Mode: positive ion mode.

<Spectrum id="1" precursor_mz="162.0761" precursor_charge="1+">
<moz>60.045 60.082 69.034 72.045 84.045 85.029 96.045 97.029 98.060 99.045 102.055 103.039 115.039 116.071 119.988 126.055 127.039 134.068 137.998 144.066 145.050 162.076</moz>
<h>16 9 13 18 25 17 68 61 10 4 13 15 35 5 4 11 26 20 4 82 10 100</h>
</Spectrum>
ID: Level 4: C6H12NO4+. Eluted at 34.2 min.
Peak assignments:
- 162.076 = C6H12NO4+ precursor
- 145.050 = C6H9O4+ loss of NH3
- 144.066 = C6H10NO3+ loss of H2O
- 127.039 = C6H7O3+ loss of H2O + NH3
- 126.055 = C6H8NO2+ loss of 2 H2O
- 116.071 = C5H10NO2+ loss of CH2O2
- 115.039 = C5H7O3+ loss of CH5NO
- 103.039 = C4H7O3+ loss of C2H5NO
- 102.055 = C4H8NO2+ loss of C2H4O2
- 99.045 = C5H7O2+ loss of CH5NO2
- 98.060 = C5H8NO+ loss of CH2O2 + H2O
- 97.029 = C5H5O2+ loss of CH7NO2
- 96.045 = C5H6NO+ loss of CH6O3
- 85.029 = C4H5O2+ loss of C2H7NO2
- 84.045 = C4H6NO+ loss of C2H6O3
- 72.045 = C3H6NO+ loss of C3H6O3
- 69.034 = C4H5O+ loss of C2H7NO3
- 60.082 = C3H10N+
- 60.045 = C2H6NO+

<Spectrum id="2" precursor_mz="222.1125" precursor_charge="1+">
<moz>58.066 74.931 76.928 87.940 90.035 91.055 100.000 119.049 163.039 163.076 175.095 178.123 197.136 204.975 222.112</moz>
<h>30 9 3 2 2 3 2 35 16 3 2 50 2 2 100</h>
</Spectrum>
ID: Composition C12H16NO3+; not identified further. Eluted at 34.4 min.
Peak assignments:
- 222.112 = C12H16NO3+ precursor
- 178.123 = C11H16NO+ loss of CO2
- 163.076 = C10H11O2+ loss of C2H5NO
- 163.039 = C9H7O3+ loss of C3H9N
- 119.049 = C8H7O+
- 91.055 = C7H7+
- 58.066 = C3H8N+
Structure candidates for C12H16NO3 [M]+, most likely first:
- C[N+](C)(C)CC(=O)c1ccc(C(=O)O)cc1 (in silico) 9%
- C[N+](C)(C)C(C(=O)O)C(=O)c1ccccc1 (in silico) 7%
- other 84%

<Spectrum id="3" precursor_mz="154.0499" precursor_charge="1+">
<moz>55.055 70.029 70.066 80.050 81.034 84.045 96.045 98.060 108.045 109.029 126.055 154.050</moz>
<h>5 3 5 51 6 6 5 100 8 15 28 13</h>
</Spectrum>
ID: Composition C7H8NO3+; not identified further. Eluted at 34.1 min.
Peak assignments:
- 154.050 = C7H8NO3+ precursor
- 126.055 = C6H8NO2+ loss of CO
- 109.029 = C6H5O2+ loss of CH3NO
- 108.045 = C6H6NO+ loss of CH2O2
- 98.060 = C5H8NO+ loss of C2O2
- 96.045 = C5H6NO+ loss of C2H2O2
- 84.045 = C4H6NO+ loss of C3H2O2
- 81.034 = C5H5O+ loss of C2H3NO2
- 80.050 = C5H6N+ loss of C2H2O3
- 70.066 = C4H8N+ loss of C3O3
- 55.055 = C4H7+ loss of C3HNO3

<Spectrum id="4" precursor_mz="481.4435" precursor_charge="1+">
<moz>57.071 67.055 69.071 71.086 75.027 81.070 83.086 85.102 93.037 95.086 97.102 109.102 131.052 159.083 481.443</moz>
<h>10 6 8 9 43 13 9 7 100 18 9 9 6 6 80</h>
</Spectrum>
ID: C31H61OS+ fits the precursor and fragments; [M+H]+ of C31H60OS. Structure not assigned. Eluted at 32.1 min.
Peak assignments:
- 481.443 = C31H61OS+ precursor
- 159.083 = C8H15OS+
- 131.052 = C6H11OS+
- 109.102 = C8H13+
- 97.102 = C7H13+
- 95.086 = C7H11+
- 93.037 = C3H9OS+
- 85.102 = C6H13+
- 83.086 = C6H11+
- 81.070 = C6H9+
- 75.027 = C3H7S+
- 71.086 = C5H11+
- 69.071 = C5H9+
- 67.055 = C5H7+
- 57.071 = C4H9+

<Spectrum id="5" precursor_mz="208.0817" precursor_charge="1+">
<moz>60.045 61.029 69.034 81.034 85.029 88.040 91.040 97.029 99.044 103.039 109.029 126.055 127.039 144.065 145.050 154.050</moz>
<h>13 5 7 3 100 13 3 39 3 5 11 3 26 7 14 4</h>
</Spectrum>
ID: Composition C7H14NO6+; not identified further. Eluted at 34.0 min.
Peak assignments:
- 145.050 = C6H9O4+ loss of CH5NO2
- 144.065 = C6H10NO3+ loss of CH2O2 + H2O
- 127.039 = C6H7O3+ loss of CH7NO3
- 109.029 = C6H5O2+ loss of CH9NO4
- 103.039 = C4H7O3+
- 97.029 = C5H5O2+
- 88.040 = C3H6NO2+
- 85.029 = C4H5O2+
- 69.034 = C4H5O+
- 61.029 = C2H5O2+
- 60.045 = C2H6NO+

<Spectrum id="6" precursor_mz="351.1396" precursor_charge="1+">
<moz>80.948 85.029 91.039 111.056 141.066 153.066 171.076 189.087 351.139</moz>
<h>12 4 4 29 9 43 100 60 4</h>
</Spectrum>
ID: C13H23N2O9+; most likely C13H22N2O9 as [M+H]+. No structure assigned. Eluted at 34.1 min.
Peak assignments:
- 351.139 = C13H23N2O9+ precursor
- 189.087 = C7H13N2O4+
- 171.076 = C7H11N2O3+
- 153.066 = C7H9N2O2+
- 141.066 = C6H9N2O2+
- 111.056 = C5H7N2O+

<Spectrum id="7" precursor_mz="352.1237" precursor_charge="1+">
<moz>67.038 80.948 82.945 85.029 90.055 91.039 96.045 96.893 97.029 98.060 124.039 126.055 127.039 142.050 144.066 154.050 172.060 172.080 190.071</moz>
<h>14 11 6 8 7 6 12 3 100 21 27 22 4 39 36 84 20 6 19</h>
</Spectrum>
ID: Composition C13H22NO10+; not identified further. Likely class: Organooxygen compounds. Eluted at 34.0 min.
Peak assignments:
- 190.071 = C7H12NO5+
- 172.060 = C7H10NO4+
- 154.050 = C7H8NO3+
- 144.066 = C6H10NO3+
- 142.050 = C6H8NO3+
- 126.055 = C6H8NO2+
- 124.039 = C6H6NO2+
- 98.060 = C5H8NO+
- 97.029 = C5H5O2+
- 96.045 = C5H6NO+
- 91.039 = C3H7O3+
- 90.055 = C3H8NO2+
- 85.029 = C4H5O2+

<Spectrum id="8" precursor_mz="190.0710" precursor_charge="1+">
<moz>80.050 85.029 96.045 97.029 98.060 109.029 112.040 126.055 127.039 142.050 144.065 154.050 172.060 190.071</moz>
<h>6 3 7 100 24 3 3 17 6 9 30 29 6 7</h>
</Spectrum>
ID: Composition C7H12NO5+; not identified further. Co-elutes with scan 7, which gives this ion as a fragment: possibly formed in the source. Eluted at 34.0 min.
Peak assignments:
- 190.071 = C7H12NO5+ precursor
- 172.060 = C7H10NO4+ loss of H2O
- 154.050 = C7H8NO3+ loss of 2 H2O
- 144.065 = C6H10NO3+ loss of CH2O2
- 142.050 = C6H8NO3+ loss of CH4O2
- 127.039 = C6H7O3+ loss of CH5NO2
- 126.055 = C6H8NO2+ loss of CH2O2 + H2O
- 98.060 = C5H8NO+ loss of C2H4O4
- 97.029 = C5H5O2+ loss of C2H7NO3
- 96.045 = C5H6NO+ loss of C2H6O4
- 80.050 = C5H6N+

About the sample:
Species named by the depositors: Bathymodiolus antarcticus|1684310
MS platform: Q Exactive
Preparation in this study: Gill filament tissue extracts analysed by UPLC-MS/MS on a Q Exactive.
Run details: material: gill filament
Title: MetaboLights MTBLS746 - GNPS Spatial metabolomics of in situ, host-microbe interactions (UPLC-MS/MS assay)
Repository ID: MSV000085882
